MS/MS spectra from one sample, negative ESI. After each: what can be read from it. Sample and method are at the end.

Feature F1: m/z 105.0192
59.014 100 C2H3O2- (loss of CH2O2)
Interpretation: Ion formula C3H5O4-; adduct and structure open. RT = 1000 s Collision energy 35.

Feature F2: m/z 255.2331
59.014 100 C2H3O2-
148.913 3
156.990 5
255.233 70 C16H31O2- precursor
Interpretation: Ion formula C16H31O2-; adduct and structure open. RT = 1001 s Collision energy 35.
Structure candidates for C16H32O2 [M-H]-, most likely first: 0.09 tetradecan-2-yl acetate, CCCCCCCCCCCCC(C)OC(C)=O; 0.07 Tetradecyl acetate, CCCCCCCCCCCCCCOC(C)=O; 0.05 tetradecan-7-yl acetate, CCCCCCCC(CCCCCC)OC(C)=O; 0.05 tetradecan-6-yl acetate, CCCCCCCCC(CCCCC)OC(C)=O; 0.74 other

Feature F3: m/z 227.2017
59.014 100 C2H3O2-
70.087 4
148.973 11
161.124 5
166.983 20
227.201 23 C14H27O2- precursor
Interpretation: Ion C14H27O2-, likely [M-H]- of C14H28O2; structure open. Likely class: Fatty Acyls. RT = 1001 s Collision energy 35.
Structure candidates for C14H28O2 [M-H]-, most likely first: 0.11 Dodecyl acetate, CCCCCCCCCCCCOC(C)=O; 0.10 Myristic acid, CCCCCCCCCCCCCC(=O)O; 0.79 other

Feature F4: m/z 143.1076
59.014 100 C2H3O2- (loss of C6H12)
60.999 3
80.916 4
88.100 3
143.107 27 C8H15O2- precursor
Interpretation: Ion formula C8H15O2-; adduct and structure open. RT = 1007 s Collision energy 35.

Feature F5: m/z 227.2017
59.014 100 C2H3O2-
65.931 5
77.050 4
148.973 9
166.983 17
199.188 5
227.202 26 C14H27O2- precursor
Interpretation: Ion C14H27O2-, likely [M-H]- of C14H28O2; structure open. Likely class: Fatty Acyls. RT = 1007 s Collision energy 35.
Structure candidates for C14H28O2 [M-H]-, most likely first: 0.11 Dodecyl acetate, CCCCCCCCCCCCOC(C)=O; 0.10 Myristic acid, CCCCCCCCCCCCCC(=O)O; 0.79 other

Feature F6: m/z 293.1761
96.969 31
217.005 23
220.146 49 C14H20O2-•
221.154 100 C14H21O2- (loss of C3H4O2)
236.105 79 C13H16O4-•
280.230 22
Interpretation: Ion formula C17H25O4-; adduct and structure open. RT = 1011 s Collision energy 35.

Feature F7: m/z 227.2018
59.014 100 C2H3O2-
72.071 4
82.004 4
96.897 5
148.973 9
166.983 20
174.880 4
227.201 29 C14H27O2- precursor
Interpretation: Ion C14H27O2-, likely [M-H]- of C14H28O2; structure open. Likely class: Fatty Acyls. RT = 1012 s Collision energy 35.
Structure candidates for C14H28O2 [M-H]-, most likely first: 0.11 Dodecyl acetate, CCCCCCCCCCCCOC(C)=O; 0.10 Myristic acid, CCCCCCCCCCCCCC(=O)O; 0.79 other

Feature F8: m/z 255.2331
59.014 100 C2H3O2-
60.017 3
156.991 3
255.233 62 C16H31O2- precursor
Interpretation: Ion C16H31O2-, likely [M-H]- of C16H32O2; structure open. Likely class: Fatty Acyls. RT = 1017 s Collision energy 35.
Structure candidates for C16H32O2 [M-H]-, most likely first: 0.30 Palmitic acid, CCCCCCCCCCCCCCCC(=O)O; 0.07 Tetradecyl acetate, CCCCCCCCCCCCCCOC(C)=O; 0.63 other

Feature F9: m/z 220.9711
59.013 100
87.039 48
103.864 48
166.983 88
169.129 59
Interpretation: Unassigned. RT = 1021 s Collision energy 35.

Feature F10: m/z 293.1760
118.098 21
220.147 37 C14H20O2-•
221.154 100 C14H21O2- (loss of C3H4O2)
230.773 17
236.105 34 C13H16O4-•
236.827 19
263.100 19
Interpretation: Ion formula C17H25O4-; adduct and structure open. RT = 1022 s Collision energy 35.

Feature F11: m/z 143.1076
59.014 100 C2H3O2- (loss of C6H12)
59.057 4
66.063 5
80.916 9
100.085 4
143.107 33 C8H15O2- precursor
Interpretation: Ion formula C8H15O2-; adduct and structure open. RT = 1024 s Collision energy 35.

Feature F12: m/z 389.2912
59.014 100 C2H3O2-
100.921 8
133.942 8
185.191 8 C12H25O-
192.958 18
Interpretation: Ion formula C21H41O6-; adduct and structure open. RT = 1026 s Collision energy 35.

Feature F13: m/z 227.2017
59.014 100 C2H3O2-
85.912 6
92.034 4
92.859 6
148.807 4
148.972 11
166.983 20
227.201 29 C14H27O2- precursor
Interpretation: Ion C14H27O2-, likely [M-H]- of C14H28O2; structure open. Likely class: Fatty Acyls. RT = 1029 s Collision energy 35.
Structure candidates for C14H28O2 [M-H]-, most likely first: 0.11 Dodecyl acetate, CCCCCCCCCCCCOC(C)=O; 0.10 Myristic acid, CCCCCCCCCCCCCC(=O)O; 0.79 other

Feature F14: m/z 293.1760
100.120 24
220.146 47 C14H20O2-•
221.154 100 C14H21O2- (loss of C3H4O2)
236.105 73 C13H16O4-•
256.272 30
281.829 28
Interpretation: Ion formula C17H25O4-; adduct and structure open. RT = 1031 s Collision energy 35.

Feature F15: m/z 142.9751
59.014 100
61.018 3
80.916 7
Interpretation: Ion formula C2H4ClO5-; adduct and structure open. Another ion of the same compound would help confirm this. RT = 1034 s Collision energy 35.

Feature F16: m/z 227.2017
59.014 100 C2H3O2-
148.973 8
166.983 18
227.201 24 C14H27O2- precursor
Interpretation: Ion C14H27O2-, likely [M-H]- of C14H28O2; structure open. Likely class: Fatty Acyls. RT = 1034 s Collision energy 35.
Structure candidates for C14H28O2 [M-H]-, most likely first: 0.11 Dodecyl acetate, CCCCCCCCCCCCOC(C)=O; 0.10 Myristic acid, CCCCCCCCCCCCCC(=O)O; 0.79 other

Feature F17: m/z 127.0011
51.918 25
59.013 100 C2H3O2- (loss of CHNaO2)
59.015 20
77.922 21
83.050 24
Interpretation: Ion C3H4NaO4-, likely [M+Na-2H]- of C3H6O4; structure open. Another ion of the same compound would help confirm this. RT = 1037 s Collision energy 35.

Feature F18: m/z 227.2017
59.014 100 C2H3O2-
70.037 4
78.985 5
148.973 10
166.983 19
227.201 24 C14H27O2- precursor
Interpretation: Ion C14H27O2-, likely [M-H]- of C14H28O2; structure open. Likely class: Fatty Acyls. RT = 1039 s Collision energy 35.
Structure candidates for C14H28O2 [M-H]-, most likely first: 0.11 Dodecyl acetate, CCCCCCCCCCCCOC(C)=O; 0.10 Myristic acid, CCCCCCCCCCCCCC(=O)O; 0.79 other

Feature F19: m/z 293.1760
86.026 17
93.888 17
99.003 17
120.089 16
220.147 32 C14H20O2-•
221.155 100 C14H21O2- (loss of C3H4O2)
236.105 56 C13H16O4-•
Interpretation: Ion formula C17H25O4-; adduct and structure open. RT = 1039 s Collision energy 35.

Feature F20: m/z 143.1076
59.014 100 C2H3O2- (loss of C6H12)
59.978 3
97.066 3
143.107 25 C8H15O2- precursor
Interpretation: Ion C8H15O2-, likely [M-H]- of C8H16O2; structure open. RT = 1044 s Collision energy 35.
Structure candidates for C8H16O2 [M-H]-, most likely first: 0.25 Hexyl acetate, CCCCCCOC(C)=O; 0.75 other

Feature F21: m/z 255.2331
59.014 100 C2H3O2-
77.881 3
87.123 3
88.069 2
89.077 3
100.887 3
114.070 3
119.146 2
255.233 64 C16H31O2- precursor
Interpretation: Ion formula C16H31O2-; adduct and structure open. RT = 1049 s Collision energy 35.
Structure candidates for C16H32O2 [M-H]-, most likely first: 0.13 Tetradecyl acetate, CCCCCCCCCCCCCCOC(C)=O; 0.03 tetradecan-2-yl acetate, CCCCCCCCCCCCC(C)OC(C)=O; 0.84 other

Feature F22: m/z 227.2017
59.014 100 C2H3O2-
60.030 5
103.025 4
128.929 5
148.025 5
148.973 11
166.983 25
203.067 5
217.068 5
227.202 29 C14H27O2- precursor
Interpretation: Ion C14H27O2-, likely [M-H]- of C14H28O2; structure open. Likely class: Fatty Acyls. RT = 1050 s Collision energy 35.
Structure candidates for C14H28O2 [M-H]-, most likely first: 0.11 Dodecyl acetate, CCCCCCCCCCCCOC(C)=O; 0.10 Myristic acid, CCCCCCCCCCCCCC(=O)O; 0.79 other

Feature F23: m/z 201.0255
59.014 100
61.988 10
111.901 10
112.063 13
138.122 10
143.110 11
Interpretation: No annotation. RT = 1051 s Collision energy 35.

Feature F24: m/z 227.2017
59.014 100 C2H3O2-
148.973 12
166.984 24
196.216 5
215.039 5
227.201 30 C14H27O2- precursor
Interpretation: Ion C14H27O2-, likely [M-H]- of C14H28O2; structure open. Likely class: Fatty Acyls. RT = 1055 s Collision energy 35.
Structure candidates for C14H28O2 [M-H]-, most likely first: 0.11 Dodecyl acetate, CCCCCCCCCCCCOC(C)=O; 0.10 Myristic acid, CCCCCCCCCCCCCC(=O)O; 0.79 other

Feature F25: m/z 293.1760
56.944 18
119.928 21
126.017 18
160.082 18
204.011 18
220.146 21 C14H20O2-•
221.154 100 C14H21O2- (loss of C3H4O2)
236.105 34 C13H16O4-•
241.263 19
Interpretation: Ion formula C17H25O4-; adduct and structure open. RT = 1058 s Collision energy 35.

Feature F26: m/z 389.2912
59.014 100 C2H3O2-
61.913 6
64.083 9
104.894 7
192.958 9
Interpretation: Ion formula C21H41O6-; adduct and structure open. RT = 1058 s Collision energy 35.

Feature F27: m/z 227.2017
59.014 100 C2H3O2-
148.972 13
166.082 5
166.983 23
178.024 5
201.127 4
221.025 5
227.201 25 C14H27O2- precursor
Interpretation: Ion C14H27O2-, likely [M-H]- of C14H28O2; structure open. Likely class: Fatty Acyls. RT = 1060 s Collision energy 35.
Structure candidates for C14H28O2 [M-H]-, most likely first: 0.11 Dodecyl acetate, CCCCCCCCCCCCOC(C)=O; 0.10 Myristic acid, CCCCCCCCCCCCCC(=O)O; 0.79 other

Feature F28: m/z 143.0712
59.014 100 C2H3O2- (loss of C5H8O)
64.885 4
80.916 4
125.960 3
126.084 3
126.089 4
139.894 3
Interpretation: Ion C7H11O3-, likely [M-H]- of C7H12O3; structure open. RT = 1063 s Collision energy 35.

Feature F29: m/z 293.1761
137.823 16
220.147 37 C14H20O2-•
221.154 100 C14H21O2- (loss of C3H4O2)
236.105 49 C13H16O4-•
249.243 20
Interpretation: Ion formula C17H25O4-; adduct and structure open. RT = 1064 s Collision energy 35.

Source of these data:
Organism or sample type: Vibrio cholerae
MS platform: Thermo Fusion Orbitrap
Run details: material: bacterial cells; strain: N16961 background; method: hilic neg
Project: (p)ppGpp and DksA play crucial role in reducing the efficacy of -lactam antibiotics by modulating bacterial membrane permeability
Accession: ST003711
